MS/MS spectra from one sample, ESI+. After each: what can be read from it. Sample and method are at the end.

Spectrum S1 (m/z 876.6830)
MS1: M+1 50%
91.9541 | 17
103.1355 | 5
183.8710 | 6
184.0740 | 100 <C5H15NO4P+>
235.9224 | 7
255.8822 | 6
493.4531 | 9
582.8403 | 7
710.9706 | 6
Annotation: ether phosphatidylcholine; PC O-44:6; C52H94NO7P; [M+H]+. tR 14.8 min. Collision energy 27.5.

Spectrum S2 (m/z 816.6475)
86.0967 | 4
184.0740 | 100 <C5H15NO4P+>
185.0775 | 27
186.0784 | 19
Annotation: Ion C46H91NO8P+, likely [M+H]+ of C46H90NO8P; structure open. Class: Glycerophospholipids. Estimated probability 0.99. tR 14.8 min. Collision energy 27.5.

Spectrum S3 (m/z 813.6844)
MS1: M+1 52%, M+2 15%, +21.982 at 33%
86.0966 | 4
184.0740 | 100 <C5H15NO4P+>
Annotation: Ion C47H94N2O6P+, likely [M+H]+ of C47H93N2O6P; structure open. Class: Sphingolipids. Estimated probability 0.99. tR 14.8 min. Collision energy 27.5.

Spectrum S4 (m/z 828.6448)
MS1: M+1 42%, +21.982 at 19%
86.0970 | 6 <C5H12N+>
91.9516 | 23
184.0739 | 100 <C5H15NO4P+>
790.9105 | 3
Annotation: Composition C47H91NO8P+; not identified further. Class: Glycerophospholipids. Estimated probability 0.97. tR 14.9 min. Collision energy 27.5.

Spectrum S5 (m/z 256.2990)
58.0657 | 1 <C3H8N+>
60.0813 | 1 <C3H10N+>
91.9520 | 1
206.9160 | 1
256.3007 | 100 <C17H38N+ (precursor)>
Annotation: Composition C17H38N+; not identified further. Estimated probability 0.99. tR 14.9 min. Collision energy 27.5.

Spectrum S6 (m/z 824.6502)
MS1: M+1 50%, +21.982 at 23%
86.0967 | 4
184.0739 | 100 <C5H15NO4P+>
Annotation: ether phosphatidylcholine; PC O-40:4; C48H90NO7P; [M+H]+. tR 14.9 min. Collision energy 27.5.

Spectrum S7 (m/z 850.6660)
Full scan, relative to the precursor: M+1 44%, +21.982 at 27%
86.0967 | 7 <C5H12N+>
91.9528 | 17
184.0739 | 100 <C5H15NO4P+>
594.1293 | 3
Annotation: [M+H]+ of PC O-42:5, C50H92NO7P (rule-based lipid annotation). tR 14.9 min. Collision energy 27.5.

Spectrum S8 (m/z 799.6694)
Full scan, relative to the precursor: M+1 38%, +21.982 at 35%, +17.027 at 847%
86.0969 | 6 <C5H12N+>
91.9524 | 10
104.1073 | 3
184.0739 | 100 <C5H15NO4P+>
437.3677 | 3
Annotation: sphingomyelin; SM 41:2;O2; C46H91N2O6P; [M+H]+. tR 14.9 min. Collision energy 27.5.

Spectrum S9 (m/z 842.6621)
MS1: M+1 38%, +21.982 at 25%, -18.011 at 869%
86.0967 | 5 <C5H12N+>
91.9479 | 14
91.9544 | 14
184.0737 | 100 <C5H15NO4P+>
208.8281 | 4
536.5065 | 4 <C34H66NO3+>
778.9960 | 5
Annotation: Fragments are those of a phosphatidylcholine. Mass fits PC 40:2, C48H92NO8P, as [M+H]+. tR 14.9 min. Collision energy 27.5.

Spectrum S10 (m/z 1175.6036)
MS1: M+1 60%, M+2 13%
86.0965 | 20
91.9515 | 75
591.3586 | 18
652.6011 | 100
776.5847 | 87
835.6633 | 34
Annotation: Not annotated. tR 15.0 min. Collision energy 27.5.

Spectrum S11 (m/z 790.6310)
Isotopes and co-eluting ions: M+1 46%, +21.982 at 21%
86.0966 | 3
184.0740 | 100 <C5H15NO4P+>
Annotation: Composition C44H89NO8P+; not identified further. Class: Glycerophospholipids. Estimated probability 1.00. tR 15.0 min. Collision energy 27.5.

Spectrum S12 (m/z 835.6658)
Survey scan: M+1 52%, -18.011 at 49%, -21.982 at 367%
86.0967 | 26 <C5H12N+>
146.9822 | 21 <C2H5NaO4P+>
612.6080 | 4
652.6024 | 100
776.5948 | 33 <C44H84NNaO6P+>
Annotation: Lipid SM 42:2;O2 (C47H93N2O6P, [M+Na]+); chains and positions are not fixed. Estimated probability 0.96. tR 15.1 min. Collision energy 27.5.

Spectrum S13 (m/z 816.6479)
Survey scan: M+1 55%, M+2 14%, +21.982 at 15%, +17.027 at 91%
86.0966 | 4 <C5H12N+>
184.0740 | 100 <C5H15NO4P+>
Annotation: Ion C46H91NO8P+, likely [M+H]+ of C46H90NO8P; structure open. Class: Glycerophospholipids. Estimated probability 1.00. tR 15.2 min. Collision energy 27.5.

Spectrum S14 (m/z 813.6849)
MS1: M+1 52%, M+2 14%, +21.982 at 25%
86.0967 | 4 <C5H12N+>
184.0740 | 100 <C5H15NO4P+>
Annotation: Ion C47H94N2O6P+, likely [M+H]+ of C47H93N2O6P; structure open. Class: Sphingolipids. Estimated probability 0.99. tR 15.2 min. Collision energy 27.5.

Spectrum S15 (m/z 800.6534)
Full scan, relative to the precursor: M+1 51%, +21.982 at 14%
184.0740 | 100 <C5H15NO4P+>
Annotation: Level 3: PC O-38:2 | C46H90NO7P | [M+H]+. tR 15.3 min. Collision energy 27.5.

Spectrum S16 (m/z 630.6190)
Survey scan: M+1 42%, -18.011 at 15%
91.9507 | 6
252.2685 | 9 <C17H34N+>
264.2694 | 100 <C18H34N+>
282.2800 | 15 <C18H36NO+>
Annotation: Fragments are those of a ceramide. Mass fits Cer 18:1;O2/24:1, C42H81NO3, as [M+H-H2O]+. tR 15.3 min. Collision energy 27.5.

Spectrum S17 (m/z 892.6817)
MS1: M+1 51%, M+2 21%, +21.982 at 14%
86.0965 | 6 <C5H12N+>
91.9483 | 6
91.9545 | 12
94.8971 | 4
184.0739 | 100 <C5H15NO4P+>
Annotation: PC 44:5, C52H94NO8P, [M+H]+; phosphatidylcholine by its class-specific fragments. tR 15.3 min. Collision energy 27.5.

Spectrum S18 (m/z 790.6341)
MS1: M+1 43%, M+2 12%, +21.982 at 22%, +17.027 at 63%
86.0967 | 3
184.0739 | 100 <C5H15NO4P+>
185.0776 | 3
Annotation: PC 36:0, C44H88NO8P, [M+H]+; phosphatidylcholine by its class-specific fragments. Sum composition; the individual chains are not resolved. tR 15.4 min. Collision energy 27.5.

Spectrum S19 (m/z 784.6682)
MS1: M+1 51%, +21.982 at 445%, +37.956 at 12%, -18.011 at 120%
91.9484 | 7
91.9542 | 8
184.0736 | 35
252.2689 | 6 <C17H34N+>
264.2692 | 100 <C18H34N+>
264.2957 | 6
276.1805 | 3
282.2806 | 9 <C18H36NO+>
433.0160 | 4
451.1627 | 4
529.8637 | 4
604.6027 | 4 <C40H78NO2+>
652.5532 | 5 <C39H74NO6+>
Annotation: Level 3: HexCer 18:1;O2/22:0 | C46H89NO8 | [M+H]+. tR 15.4 min. Collision energy 27.5.

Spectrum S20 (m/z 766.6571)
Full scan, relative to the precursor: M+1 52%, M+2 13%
252.2688 | 10 <C17H34N+>
264.2692 | 100 <C18H34N+>
282.2798 | 8 <C18H36NO+>
588.6072 | 3
Annotation: Ion C46H88NO7+, likely [M+H-H2O]+ of C46H89NO8; structure open. Class: Sphingolipids. Estimated probability 0.98. tR 15.5 min. Collision energy 27.5.

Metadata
Instrument: Thermo Q Exactive Orbitrap
This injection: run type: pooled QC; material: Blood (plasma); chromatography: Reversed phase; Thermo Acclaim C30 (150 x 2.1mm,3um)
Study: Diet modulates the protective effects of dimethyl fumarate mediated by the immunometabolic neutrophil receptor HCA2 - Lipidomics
